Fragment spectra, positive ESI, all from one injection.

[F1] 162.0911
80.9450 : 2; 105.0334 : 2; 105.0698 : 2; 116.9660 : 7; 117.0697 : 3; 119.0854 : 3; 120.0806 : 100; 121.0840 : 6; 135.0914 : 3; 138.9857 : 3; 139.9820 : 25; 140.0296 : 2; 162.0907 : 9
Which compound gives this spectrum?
Ion formula C10H12NO+; adduct and structure open. Possibly formed in the source. Confidence 1.00. Elutes at 2.8 min.
Peak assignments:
- m/z 120.0806 C8H10N+ (loss of C2H2O)
- m/z 162.0907 precursor

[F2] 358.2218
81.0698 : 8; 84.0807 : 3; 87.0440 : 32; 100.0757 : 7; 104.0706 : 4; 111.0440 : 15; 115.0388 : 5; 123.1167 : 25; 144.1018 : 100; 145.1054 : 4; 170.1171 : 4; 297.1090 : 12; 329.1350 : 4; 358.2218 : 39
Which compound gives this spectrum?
Ion formula C18H32NO6+; adduct and structure open. Confidence 0.91. Elutes at 2.8 min.
Peak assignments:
- m/z 81.0698 C6H9+
- m/z 87.0440 C4H7O2+
- m/z 100.0757 C5H10NO+
- m/z 104.0706 C4H10NO2+
- m/z 111.0440 C6H7O2+
- m/z 115.0388 C5H7O3+
- m/z 144.1018 C7H14NO2+
- m/z 170.1171 C9H16NO2+
- m/z 358.2218 precursor

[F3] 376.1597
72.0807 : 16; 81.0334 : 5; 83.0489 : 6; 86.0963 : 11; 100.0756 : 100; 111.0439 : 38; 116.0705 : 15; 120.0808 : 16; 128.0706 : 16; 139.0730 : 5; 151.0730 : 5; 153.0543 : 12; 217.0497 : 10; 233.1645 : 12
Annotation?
Ion formula C16H26NO9+; adduct and structure open. Confidence 0.97. Elutes at 3.0 min.
Peak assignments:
- m/z 72.0807 C4H10N+
- m/z 81.0334 C5H5O+
- m/z 83.0489 C5H7O+
- m/z 86.0963 C5H12N+
- m/z 100.0756 C5H10NO+
- m/z 111.0439 C6H7O2+
- m/z 116.0705 C5H10NO2+
- m/z 120.0808 C8H10N+
- m/z 128.0706 C6H10NO2+
- m/z 153.0543 C8H9O3+

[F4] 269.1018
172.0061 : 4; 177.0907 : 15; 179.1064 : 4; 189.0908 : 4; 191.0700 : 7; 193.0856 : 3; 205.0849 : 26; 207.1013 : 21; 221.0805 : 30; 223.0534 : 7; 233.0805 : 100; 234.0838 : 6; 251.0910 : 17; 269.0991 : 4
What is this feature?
Likely formula C13H16O6 ([M+H]+, ion C13H17O6+). Confidence 0.98. Elutes at 3.1 min.
Peak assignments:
- m/z 177.0907 C11H13O2+ (loss of C2H4O4)
- m/z 191.0700 C11H11O3+ (loss of C2H6O3)
- m/z 205.0849 C12H13O3+ (loss of CH2O2 + H2O)
- m/z 207.1013 C12H15O3+ (loss of CH2O3)
- m/z 221.0805 C12H13O4+ (loss of CH4O2)
- m/z 233.0805 C13H13O4+ (loss of 2 H2O)
- m/z 251.0910 C13H15O5+ (loss of H2O)
- m/z 269.0991 precursor

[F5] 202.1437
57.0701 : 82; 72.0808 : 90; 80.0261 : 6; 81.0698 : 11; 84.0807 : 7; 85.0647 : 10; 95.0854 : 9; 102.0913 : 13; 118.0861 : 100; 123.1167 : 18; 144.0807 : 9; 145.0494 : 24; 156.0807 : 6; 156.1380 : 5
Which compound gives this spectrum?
Likely formula C10H19NO3 ([M+H]+, ion C10H20NO3+). Likely class: Carboxylic acids and derivatives. Confidence 0.98. Elutes at 3.2 min.
Peak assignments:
- m/z 57.0701 C4H9+
- m/z 72.0808 C4H10N+
- m/z 81.0698 C6H9+
- m/z 84.0807 C5H10N+
- m/z 85.0647 C5H9O+
- m/z 95.0854 C7H11+
- m/z 102.0913 C5H12NO+
- m/z 118.0861 C5H12NO2+ (loss of C5H8O)
- m/z 156.1380 C9H18NO+ (loss of CH2O2)

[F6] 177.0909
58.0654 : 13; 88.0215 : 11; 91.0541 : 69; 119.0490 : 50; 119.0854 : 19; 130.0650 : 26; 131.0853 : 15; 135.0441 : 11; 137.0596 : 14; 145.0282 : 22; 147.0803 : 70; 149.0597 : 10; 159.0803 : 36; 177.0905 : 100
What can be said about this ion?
Ion formula C11H13O2+; adduct and structure open. Confidence 0.99. Elutes at 3.2 min.
Peak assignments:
- m/z 91.0541 C7H7+ (loss of C4H6O2)
- m/z 119.0490 C8H7O+ (loss of C3H6O)
- m/z 119.0854 C9H11+ (loss of C2H2O2)
- m/z 131.0853 C10H11+ (loss of CH2O2)
- m/z 135.0441 C8H7O2+ (loss of C3H6)
- m/z 137.0596 C8H9O2+ (loss of C3H4)
- m/z 147.0803 C10H11O+ (loss of CH2O)
- m/z 149.0597 C9H9O2+ (loss of C2H4)
- m/z 159.0803 C11H11O+ (loss of H2O)
- m/z 177.0905 precursor

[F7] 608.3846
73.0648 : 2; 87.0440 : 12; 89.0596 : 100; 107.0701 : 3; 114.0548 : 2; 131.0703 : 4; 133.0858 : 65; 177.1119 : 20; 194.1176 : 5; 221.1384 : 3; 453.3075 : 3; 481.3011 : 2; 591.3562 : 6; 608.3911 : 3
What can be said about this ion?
Level 3: C26H54O14 | [M+NH4]+ | HO-PEG13-OH or isomer | OCCOCCOCCOCCOCCOCCOCCOCCOCCOCCOCCOCCOCCO. Elutes at 3.3 min.
Peak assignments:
- m/z 73.0648 C4H9O+
- m/z 87.0440 C4H7O2+
- m/z 89.0596 C4H9O2+
- m/z 133.0858 C6H13O3+
- m/z 177.1119 C8H17O4+
- m/z 221.1384 C10H21O5+
- m/z 608.3911 precursor

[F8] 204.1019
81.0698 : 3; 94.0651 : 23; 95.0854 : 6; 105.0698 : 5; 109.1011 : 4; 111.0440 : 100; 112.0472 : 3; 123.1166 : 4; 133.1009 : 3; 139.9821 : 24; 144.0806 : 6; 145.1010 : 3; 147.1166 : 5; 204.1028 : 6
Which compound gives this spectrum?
Ion formula C12H14NO2+; adduct and structure open. Confidence 0.99. Elutes at 3.3 min.
Possible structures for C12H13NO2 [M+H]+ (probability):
- [5-(anilinomethyl)furan-2-yl]methanol, OCc1ccc(CNc2ccccc2)o1 0.17
- none of these 0.83
Peak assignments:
- m/z 94.0651 C6H8N+
- m/z 95.0854 C7H11+
- m/z 105.0698 C8H9+ (loss of C4H5NO2)
- m/z 111.0440 C6H7O2+ (loss of C6H7N)
- m/z 144.0806 C10H10N+ (loss of C2H4O2)
- m/z 204.1028 precursor

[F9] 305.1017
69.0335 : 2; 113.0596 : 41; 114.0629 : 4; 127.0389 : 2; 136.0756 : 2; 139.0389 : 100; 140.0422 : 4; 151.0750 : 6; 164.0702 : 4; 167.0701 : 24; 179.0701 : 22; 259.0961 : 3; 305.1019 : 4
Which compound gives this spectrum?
Likely formula C16H16O6 ([M+H]+, ion C16H17O6+). Confidence 0.99. Elutes at 3.3 min.
Peak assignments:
- m/z 113.0596 C6H9O2+
- m/z 139.0389 C7H7O3+
- m/z 151.0750 C9H11O2+
- m/z 167.0701 C9H11O3+
- m/z 179.0701 C10H11O3+
- m/z 305.1019 precursor

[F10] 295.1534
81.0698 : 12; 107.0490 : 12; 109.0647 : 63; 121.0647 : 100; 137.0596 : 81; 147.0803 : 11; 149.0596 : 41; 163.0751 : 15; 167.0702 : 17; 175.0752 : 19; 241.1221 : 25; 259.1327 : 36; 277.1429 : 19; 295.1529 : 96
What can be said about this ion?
Likely formula C16H22O5 ([M+H]+, ion C16H23O5+). Confidence 0.95. Elutes at 3.5 min.
Peak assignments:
- m/z 81.0698 C6H9+
- m/z 107.0490 C7H7O+
- m/z 109.0647 C7H9O+
- m/z 121.0647 C8H9O+
- m/z 137.0596 C8H9O2+
- m/z 147.0803 C10H11O+
- m/z 149.0596 C9H9O2+
- m/z 163.0751 C10H11O2+
- m/z 167.0702 C9H11O3+
- m/z 175.0752 C11H11O2+
- m/z 241.1221 C16H17O2+ (loss of 3 H2O)
- m/z 259.1327 C16H19O3+ (loss of 2 H2O)
- m/z 277.1429 C16H21O4+ (loss of H2O)
- m/z 295.1529 precursor

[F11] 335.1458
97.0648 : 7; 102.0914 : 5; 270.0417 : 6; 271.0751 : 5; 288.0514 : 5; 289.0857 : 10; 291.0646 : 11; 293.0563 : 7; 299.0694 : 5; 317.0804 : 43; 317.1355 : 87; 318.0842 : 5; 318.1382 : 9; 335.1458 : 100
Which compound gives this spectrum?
Likely formula C16H24O6 ([M+Na]+, ion C16H24NaO6+). Confidence 0.94. Elutes at 3.6 min.
Peak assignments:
- m/z 97.0648 C6H9O+
- m/z 317.1355 C16H22NaO5+ (loss of H2O)
- m/z 335.1458 precursor

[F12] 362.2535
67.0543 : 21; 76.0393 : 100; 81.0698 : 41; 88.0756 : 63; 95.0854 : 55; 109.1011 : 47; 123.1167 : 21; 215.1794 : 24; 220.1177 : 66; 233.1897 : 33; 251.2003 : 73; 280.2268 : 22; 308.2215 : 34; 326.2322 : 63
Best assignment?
Likely formula C18H35NO6 ([M+H]+, ion C18H36NO6+). Confidence 0.97. Elutes at 3.6 min.
Possible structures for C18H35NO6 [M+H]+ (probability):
- O=C(O)CNC(=O)CCCCCCCC(O)C(O)CCCCCCO (in silico) 0.16
- none of these 0.84
Peak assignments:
- m/z 67.0543 C5H7+
- m/z 76.0393 C2H6NO2+
- m/z 81.0698 C6H9+
- m/z 88.0756 C4H10NO+
- m/z 95.0854 C7H11+
- m/z 109.1011 C8H13+
- m/z 215.1794 C16H23+
- m/z 220.1177 C9H18NO5+
- m/z 233.1897 C16H25O+
- m/z 251.2003 C16H27O2+
- m/z 280.2268 C17H30NO2+ (loss of CH6O4)
- m/z 308.2215 C18H30NO3+ (loss of 3 H2O)
- m/z 326.2322 C18H32NO4+ (loss of 2 H2O)

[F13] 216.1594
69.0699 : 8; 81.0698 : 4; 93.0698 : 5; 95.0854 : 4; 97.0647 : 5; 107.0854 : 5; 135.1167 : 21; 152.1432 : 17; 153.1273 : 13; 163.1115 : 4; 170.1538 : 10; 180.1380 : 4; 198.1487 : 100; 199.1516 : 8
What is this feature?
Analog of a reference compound (CCCC(C)CC(CN)CC(=O)O); mass difference +27.9949, +CO. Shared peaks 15, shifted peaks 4. Ion C11H22NO3+, neutral C11H21NO3. Treat the relationship as a lead only. Elutes at 3.7 min.
Peak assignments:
- m/z 69.0699 C5H9+
- m/z 81.0698 C6H9+
- m/z 93.0698 C7H9+
- m/z 95.0854 C7H11+
- m/z 97.0647 C6H9O+
- m/z 107.0854 C8H11+
- m/z 135.1167 C10H15+ (loss of CH7NO3)
- m/z 152.1432 C10H18N+ (loss of CH2O2 + H2O)
- m/z 153.1273 C10H17O+ (loss of CH5NO2)
- m/z 163.1115 C11H15O+ (loss of 2 H2O + NH3)
- m/z 170.1538 C10H20NO+ (loss of CH2O2)
- m/z 180.1380 C11H18NO+ (loss of 2 H2O)
- m/z 198.1487 C11H20NO2+ (loss of H2O)

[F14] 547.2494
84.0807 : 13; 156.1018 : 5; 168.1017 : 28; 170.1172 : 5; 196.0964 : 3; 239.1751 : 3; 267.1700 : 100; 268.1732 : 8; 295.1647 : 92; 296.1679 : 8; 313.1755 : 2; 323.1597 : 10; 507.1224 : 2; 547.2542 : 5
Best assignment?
Level 4: C24H38N2O12 | [M+H]+. Elutes at 3.9 min.
Peak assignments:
- m/z 84.0807 C5H10N+
- m/z 156.1018 C8H14NO2+
- m/z 168.1017 C9H14NO2+
- m/z 170.1172 C9H16NO2+
- m/z 267.1700 C14H23N2O3+
- m/z 295.1647 C15H23N2O4+
- m/z 323.1597 C16H23N2O5+
- m/z 547.2542 precursor

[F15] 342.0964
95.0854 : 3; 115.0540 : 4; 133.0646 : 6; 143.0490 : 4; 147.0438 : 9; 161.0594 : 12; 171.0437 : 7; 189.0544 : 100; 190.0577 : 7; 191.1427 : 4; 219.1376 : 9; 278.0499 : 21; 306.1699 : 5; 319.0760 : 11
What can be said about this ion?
Ion formula C18H16NO6+; adduct and structure open. Confidence 1.00. Elutes at 4.0 min.
Peak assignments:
- m/z 115.0540 C9H7+
- m/z 133.0646 C9H9O+
- m/z 147.0438 C9H7O2+
- m/z 161.0594 C10H9O2+
- m/z 171.0437 C11H7O2+
- m/z 189.0544 C11H9O3+

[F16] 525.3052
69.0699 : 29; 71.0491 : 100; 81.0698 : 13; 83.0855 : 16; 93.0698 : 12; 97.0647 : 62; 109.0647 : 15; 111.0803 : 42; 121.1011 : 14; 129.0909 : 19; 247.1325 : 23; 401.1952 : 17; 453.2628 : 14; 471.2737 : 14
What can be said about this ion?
Ion formula C28H45O9+; adduct and structure open. Confidence 0.96. Elutes at 4.0 min.
Peak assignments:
- m/z 69.0699 C5H9+
- m/z 71.0491 C4H7O+
- m/z 81.0698 C6H9+
- m/z 83.0855 C6H11+
- m/z 93.0698 C7H9+
- m/z 97.0647 C6H9O+
- m/z 109.0647 C7H9O+
- m/z 111.0803 C7H11O+
- m/z 129.0909 C7H13O2+
- m/z 247.1325 C15H19O3+
- m/z 453.2628 C28H37O5+ (loss of H8O4)
- m/z 471.2737 C28H39O6+ (loss of 3 H2O)

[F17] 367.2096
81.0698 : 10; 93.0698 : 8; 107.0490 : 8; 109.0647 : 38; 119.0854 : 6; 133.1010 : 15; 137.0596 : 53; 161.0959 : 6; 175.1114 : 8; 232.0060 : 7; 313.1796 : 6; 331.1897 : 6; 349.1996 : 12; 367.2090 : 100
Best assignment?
Ion formula C20H31O6+; adduct and structure open. Confidence 1.00. Elutes at 4.0 min.
Peak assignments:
- m/z 81.0698 C6H9+
- m/z 93.0698 C7H9+
- m/z 107.0490 C7H7O+
- m/z 109.0647 C7H9O+
- m/z 119.0854 C9H11+
- m/z 133.1010 C10H13+
- m/z 137.0596 C8H9O2+
- m/z 161.0959 C11H13O+
- m/z 175.1114 C12H15O+
- m/z 313.1796 C20H25O3+ (loss of 3 H2O)
- m/z 331.1897 C20H27O4+ (loss of 2 H2O)
- m/z 349.1996 C20H29O5+ (loss of H2O)
- m/z 367.2090 precursor

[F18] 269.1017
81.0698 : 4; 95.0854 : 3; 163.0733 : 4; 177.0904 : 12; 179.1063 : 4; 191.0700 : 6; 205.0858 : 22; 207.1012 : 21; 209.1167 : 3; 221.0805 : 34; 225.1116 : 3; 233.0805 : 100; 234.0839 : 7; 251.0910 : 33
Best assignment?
Likely formula C13H16O6 ([M+H]+, ion C13H17O6+). Confidence 0.97. Elutes at 4.1 min.
Peak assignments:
- m/z 81.0698 C6H9+
- m/z 177.0904 C11H13O2+ (loss of C2H4O4)
- m/z 191.0700 C11H11O3+ (loss of C2H6O3)
- m/z 205.0858 C12H13O3+ (loss of CH2O2 + H2O)
- m/z 207.1012 C12H15O3+ (loss of CH2O3)
- m/z 221.0805 C12H13O4+ (loss of CH4O2)
- m/z 233.0805 C13H13O4+ (loss of 2 H2O)
- m/z 251.0910 C13H15O5+ (loss of H2O)

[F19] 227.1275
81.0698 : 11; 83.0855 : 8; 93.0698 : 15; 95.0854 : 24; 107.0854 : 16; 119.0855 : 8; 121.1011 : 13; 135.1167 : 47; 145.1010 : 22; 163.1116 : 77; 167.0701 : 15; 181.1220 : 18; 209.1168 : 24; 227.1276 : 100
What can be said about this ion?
Level 3: related to the [M+H]+ ion of Dodecanedioic acid, O=C(O)CCCCCCCCCCC(=O)O, with -H4 (-4.0313 Da). (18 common, 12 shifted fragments) Ion C12H19O4+, neutral C12H18O4. Treat the relationship as a lead only. Elutes at 4.1 min.
Peak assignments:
- m/z 81.0698 C6H9+
- m/z 83.0855 C6H11+
- m/z 93.0698 C7H9+
- m/z 95.0854 C7H11+
- m/z 107.0854 C8H11+
- m/z 119.0855 C9H11+
- m/z 135.1167 C10H15+ (loss of C2H4O4)
- m/z 145.1010 C11H13+ (loss of CH6O4)
- m/z 163.1116 C11H15O+ (loss of CH2O2 + H2O)
- m/z 181.1220 C11H17O2+ (loss of CH2O2)
- m/z 209.1168 C12H17O3+ (loss of H2O)
- m/z 227.1276 precursor

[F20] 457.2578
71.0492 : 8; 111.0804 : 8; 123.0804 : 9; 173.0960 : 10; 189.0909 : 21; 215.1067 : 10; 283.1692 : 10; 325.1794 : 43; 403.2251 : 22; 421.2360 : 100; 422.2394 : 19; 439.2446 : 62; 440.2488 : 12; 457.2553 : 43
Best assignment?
Ion formula C27H37O6+; adduct and structure open. Confidence 0.99. Elutes at 4.1 min.
Peak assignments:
- m/z 71.0492 C4H7O+
- m/z 111.0804 C7H11O+
- m/z 123.0804 C8H11O+
- m/z 173.0960 C12H13O+
- m/z 189.0909 C12H13O2+
- m/z 215.1067 C14H15O2+
- m/z 283.1692 C19H23O2+
- m/z 325.1794 C21H25O3+
- m/z 403.2251 C27H31O3+ (loss of 3 H2O)
- m/z 421.2360 C27H33O4+ (loss of 2 H2O)
- m/z 457.2553 precursor

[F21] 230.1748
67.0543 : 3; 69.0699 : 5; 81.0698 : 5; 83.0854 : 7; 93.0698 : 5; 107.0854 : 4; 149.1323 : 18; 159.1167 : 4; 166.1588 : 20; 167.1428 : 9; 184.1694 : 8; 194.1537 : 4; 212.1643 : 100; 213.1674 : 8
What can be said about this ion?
Likely formula C12H23NO3 ([M+H]+, ion C12H24NO3+). Confidence 0.98. Elutes at 4.2 min.
Possible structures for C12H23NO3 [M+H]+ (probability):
- 12-amino-12-oxododecanoic acid, NC(=O)CCCCCCCCCCC(=O)O (in silico) 0.21
- none of these 0.79
Peak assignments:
- m/z 69.0699 C5H9+
- m/z 81.0698 C6H9+
- m/z 83.0854 C6H11+
- m/z 93.0698 C7H9+
- m/z 149.1323 C11H17+ (loss of CH7NO3)
- m/z 166.1588 C11H20N+ (loss of CH2O2 + H2O)
- m/z 167.1428 C11H19O+ (loss of CH5NO2)
- m/z 184.1694 C11H22NO+ (loss of CH2O2)
- m/z 212.1643 C12H22NO2+ (loss of H2O)

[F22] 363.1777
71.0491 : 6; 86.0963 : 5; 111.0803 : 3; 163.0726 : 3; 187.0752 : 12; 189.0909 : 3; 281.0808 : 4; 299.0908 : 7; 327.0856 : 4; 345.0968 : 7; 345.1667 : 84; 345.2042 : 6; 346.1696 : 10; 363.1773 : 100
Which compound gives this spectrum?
Likely formula C18H28O6 ([M+Na]+, ion C18H28NaO6+). Confidence 0.90. Elutes at 4.2 min.
Peak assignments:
- m/z 71.0491 C4H7O+
- m/z 111.0803 C7H11O+
- m/z 187.0752 C12H11O2+
- m/z 345.1667 C18H26NaO5+ (loss of H2O)
- m/z 363.1773 precursor

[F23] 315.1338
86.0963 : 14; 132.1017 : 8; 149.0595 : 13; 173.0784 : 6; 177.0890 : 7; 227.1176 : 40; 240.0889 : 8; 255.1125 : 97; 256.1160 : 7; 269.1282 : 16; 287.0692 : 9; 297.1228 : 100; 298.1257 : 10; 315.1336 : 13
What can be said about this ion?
Likely formula C17H18N2O4 ([M+H]+, ion C17H19N2O4+). Confidence 0.93. Elutes at 4.2 min.
Peak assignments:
- m/z 86.0963 C5H12N+
- m/z 149.0595 C9H9O2+
- m/z 227.1176 C14H15N2O+ (loss of C3H4O3)
- m/z 255.1125 C15H15N2O2+ (loss of C2H4O2)
- m/z 269.1282 C16H17N2O2+ (loss of CH2O2)
- m/z 297.1228 C17H17N2O3+ (loss of H2O)
- m/z 315.1336 precursor

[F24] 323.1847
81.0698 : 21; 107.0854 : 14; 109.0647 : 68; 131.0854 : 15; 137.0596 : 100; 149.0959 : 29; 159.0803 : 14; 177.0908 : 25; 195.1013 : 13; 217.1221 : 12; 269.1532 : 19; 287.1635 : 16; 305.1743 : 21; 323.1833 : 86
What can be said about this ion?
Ion formula C18H27O5+; adduct and structure open. Confidence 0.99. Elutes at 4.2 min.
Peak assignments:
- m/z 81.0698 C6H9+
- m/z 107.0854 C8H11+
- m/z 109.0647 C7H9O+
- m/z 131.0854 C10H11+
- m/z 137.0596 C8H9O2+
- m/z 149.0959 C10H13O+
- m/z 159.0803 C11H11O+
- m/z 177.0908 C11H13O2+
- m/z 195.1013 C11H15O3+
- m/z 217.1221 C14H17O2+
- m/z 269.1532 C18H21O2+ (loss of 3 H2O)
- m/z 287.1635 C18H23O3+ (loss of 2 H2O)
- m/z 305.1743 C18H25O4+ (loss of H2O)
- m/z 323.1833 precursor

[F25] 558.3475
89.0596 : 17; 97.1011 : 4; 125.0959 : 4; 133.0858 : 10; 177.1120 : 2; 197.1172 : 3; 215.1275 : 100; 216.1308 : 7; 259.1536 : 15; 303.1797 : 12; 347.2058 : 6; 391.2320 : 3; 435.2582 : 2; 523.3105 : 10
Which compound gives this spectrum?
Likely formula C25H48O12 ([M+NH4]+, ion C25H52NO12+). Confidence 1.00. Elutes at 4.3 min.
Possible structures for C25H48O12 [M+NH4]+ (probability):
- O=C(O)CCCCCCCC(=O)OCCOCCOCCOCCOCCOCCOCCOCCO (in silico) 0.13
- O=C(CCCCCCCC(=O)OCCOCCOCCOCCO)OCCOCCOCCOCCO (in silico) 0.09
- none of these 0.78
Peak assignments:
- m/z 89.0596 C4H9O2+
- m/z 97.1011 C7H13+
- m/z 125.0959 C8H13O+
- m/z 133.0858 C6H13O3+
- m/z 215.1275 C11H19O4+
- m/z 259.1536 C13H23O5+
- m/z 303.1797 C15H27O6+
- m/z 523.3105 C25H47O11+ (loss of H2O + NH3)

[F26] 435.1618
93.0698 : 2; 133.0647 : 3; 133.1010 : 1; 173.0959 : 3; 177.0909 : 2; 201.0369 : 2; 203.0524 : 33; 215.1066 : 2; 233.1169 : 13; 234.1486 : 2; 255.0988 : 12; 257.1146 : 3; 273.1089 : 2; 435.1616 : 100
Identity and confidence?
Likely formula C20H28O9 ([M+Na]+, ion C20H28NaO9+). Confidence 0.99. Elutes at 4.3 min.
Peak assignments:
- m/z 93.0698 C7H9+
- m/z 133.0647 C9H9O+
- m/z 133.1010 C10H13+
- m/z 173.0959 C12H13O+
- m/z 177.0909 C11H13O2+
- m/z 201.0369 C6H10NaO6+
- m/z 203.0524 C6H12NaO6+
- m/z 215.1066 C14H15O2+
- m/z 233.1169 C14H17O3+
- m/z 255.0988 C14H16NaO3+
- m/z 257.1146 C14H18NaO3+
- m/z 273.1089 C14H18NaO4+
- m/z 435.1616 precursor

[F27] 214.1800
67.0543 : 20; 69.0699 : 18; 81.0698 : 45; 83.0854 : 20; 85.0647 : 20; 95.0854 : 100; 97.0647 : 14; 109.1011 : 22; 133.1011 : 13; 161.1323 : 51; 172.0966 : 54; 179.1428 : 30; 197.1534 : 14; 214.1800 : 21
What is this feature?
Ion formula C12H24NO2+; adduct and structure open. Confidence 0.99. Elutes at 4.5 min.
Peak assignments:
- m/z 67.0543 C5H7+
- m/z 69.0699 C5H9+
- m/z 81.0698 C6H9+
- m/z 83.0854 C6H11+
- m/z 85.0647 C5H9O+
- m/z 95.0854 C7H11+
- m/z 97.0647 C6H9O+
- m/z 109.1011 C8H13+
- m/z 133.1011 C10H13+ (loss of C2H11NO2)
- m/z 161.1323 C12H17+ (loss of 2 H2O + NH3)
- m/z 179.1428 C12H19O+ (loss of H2O + NH3)
- m/z 197.1534 C12H21O2+ (loss of NH3)
- m/z 214.1800 precursor

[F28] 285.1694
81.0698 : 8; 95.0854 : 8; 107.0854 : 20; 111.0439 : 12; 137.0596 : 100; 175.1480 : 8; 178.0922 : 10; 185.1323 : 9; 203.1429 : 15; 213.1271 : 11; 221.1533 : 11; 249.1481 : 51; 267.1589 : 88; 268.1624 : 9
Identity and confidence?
Ion formula C15H25O5+; adduct and structure open. Confidence 1.00. Elutes at 4.5 min.
Peak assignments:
- m/z 81.0698 C6H9+
- m/z 95.0854 C7H11+
- m/z 107.0854 C8H11+
- m/z 111.0439 C6H7O2+
- m/z 137.0596 C8H9O2+
- m/z 175.1480 C13H19+
- m/z 185.1323 C14H17+
- m/z 203.1429 C14H19O+ (loss of CH6O4)
- m/z 213.1271 C15H17O+ (loss of H8O4)
- m/z 221.1533 C14H21O2+ (loss of CH2O2 + H2O)
- m/z 249.1481 C15H21O3+ (loss of 2 H2O)
- m/z 267.1589 C15H23O4+ (loss of H2O)

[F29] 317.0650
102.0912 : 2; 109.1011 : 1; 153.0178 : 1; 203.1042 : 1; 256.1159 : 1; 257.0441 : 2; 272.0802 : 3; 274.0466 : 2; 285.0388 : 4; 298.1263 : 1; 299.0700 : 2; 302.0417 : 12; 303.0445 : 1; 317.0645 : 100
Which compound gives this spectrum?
Ion formula C16H13O7+; adduct and structure open. Confidence 1.00. Elutes at 4.5 min.
Peak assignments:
- m/z 153.0178 C7H5O4+
- m/z 257.0441 C14H9O5+ (loss of C2H4O2)
- m/z 274.0466 C14H10O6+•
- m/z 285.0388 C15H9O6+ (loss of CH4O)
- m/z 302.0417 C15H10O7+•
- m/z 317.0645 precursor

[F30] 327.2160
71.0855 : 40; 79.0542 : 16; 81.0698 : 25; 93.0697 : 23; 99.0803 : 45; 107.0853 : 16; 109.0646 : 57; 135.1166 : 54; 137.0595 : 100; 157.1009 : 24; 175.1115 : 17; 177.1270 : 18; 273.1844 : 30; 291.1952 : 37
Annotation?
Ion formula C18H31O5+; adduct and structure open. Confidence 0.97. Elutes at 4.6 min.
Peak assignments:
- m/z 71.0855 C5H11+
- m/z 79.0542 C6H7+
- m/z 81.0698 C6H9+
- m/z 93.0697 C7H9+
- m/z 99.0803 C6H11O+
- m/z 107.0853 C8H11+
- m/z 109.0646 C7H9O+
- m/z 135.1166 C10H15+
- m/z 137.0595 C8H9O2+
- m/z 157.1009 C12H13+
- m/z 175.1115 C12H15O+
- m/z 177.1270 C12H17O+
- m/z 273.1844 C18H25O2+ (loss of 3 H2O)
- m/z 291.1952 C18H27O3+ (loss of 2 H2O)

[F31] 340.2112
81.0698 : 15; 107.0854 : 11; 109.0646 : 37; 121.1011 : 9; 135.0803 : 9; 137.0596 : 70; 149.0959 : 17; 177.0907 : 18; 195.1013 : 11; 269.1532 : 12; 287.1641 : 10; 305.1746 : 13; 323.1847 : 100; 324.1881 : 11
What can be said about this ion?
Likely formula C18H26O5 ([M+NH4]+, ion C18H30NO5+). Confidence 0.93. Elutes at 4.6 min.
Peak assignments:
- m/z 81.0698 C6H9+
- m/z 107.0854 C8H11+
- m/z 109.0646 C7H9O+
- m/z 135.0803 C9H11O+
- m/z 137.0596 C8H9O2+
- m/z 149.0959 C10H13O+
- m/z 177.0907 C11H13O2+
- m/z 195.1013 C11H15O3+
- m/z 269.1532 C18H21O2+ (loss of H9NO3)
- m/z 287.1641 C18H23O3+ (loss of 2 H2O + NH3)
- m/z 305.1746 C18H25O4+ (loss of H2O + NH3)
- m/z 323.1847 C18H27O5+ (loss of NH3)

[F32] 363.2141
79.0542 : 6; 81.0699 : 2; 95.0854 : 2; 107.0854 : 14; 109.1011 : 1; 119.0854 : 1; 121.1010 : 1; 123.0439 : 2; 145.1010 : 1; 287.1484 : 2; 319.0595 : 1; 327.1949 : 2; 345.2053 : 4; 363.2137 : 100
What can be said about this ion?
Ion formula C19H32NaO5+; adduct and structure open. Another ion of the same compound would help confirm this. Confidence 0.96. Elutes at 4.7 min.
Peak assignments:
- m/z 79.0542 C6H7+
- m/z 81.0699 C6H9+
- m/z 95.0854 C7H11+
- m/z 107.0854 C8H11+
- m/z 109.1011 C8H13+
- m/z 119.0854 C9H11+
- m/z 123.0439 C7H7O2+
- m/z 145.1010 C11H13+
- m/z 363.2137 precursor

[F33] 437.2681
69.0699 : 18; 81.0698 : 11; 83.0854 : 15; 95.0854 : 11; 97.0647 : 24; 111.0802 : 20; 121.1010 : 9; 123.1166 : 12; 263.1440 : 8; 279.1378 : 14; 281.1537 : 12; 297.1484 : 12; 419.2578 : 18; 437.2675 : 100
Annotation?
Best ion formula, uncertain: C28H37O4+. Confidence 0.74. Elutes at 4.7 min.
Peak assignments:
- m/z 69.0699 C5H9+
- m/z 81.0698 C6H9+
- m/z 83.0854 C6H11+
- m/z 95.0854 C7H11+
- m/z 97.0647 C6H9O+
- m/z 111.0802 C7H11O+
- m/z 279.1378 C19H19O2+
- m/z 281.1537 C19H21O2+
- m/z 297.1484 C19H21O3+
- m/z 419.2578 C28H35O3+ (loss of H2O)
- m/z 437.2675 precursor

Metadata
Organism or sample type: Alternaria
Acquired on: Q Exactive
Preparation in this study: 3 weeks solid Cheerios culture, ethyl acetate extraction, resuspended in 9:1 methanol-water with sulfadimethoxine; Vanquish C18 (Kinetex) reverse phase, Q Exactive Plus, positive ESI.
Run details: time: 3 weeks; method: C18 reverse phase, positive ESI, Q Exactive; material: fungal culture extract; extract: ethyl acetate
Data set: Chemical and Genetic Fungal Diversity
Accession: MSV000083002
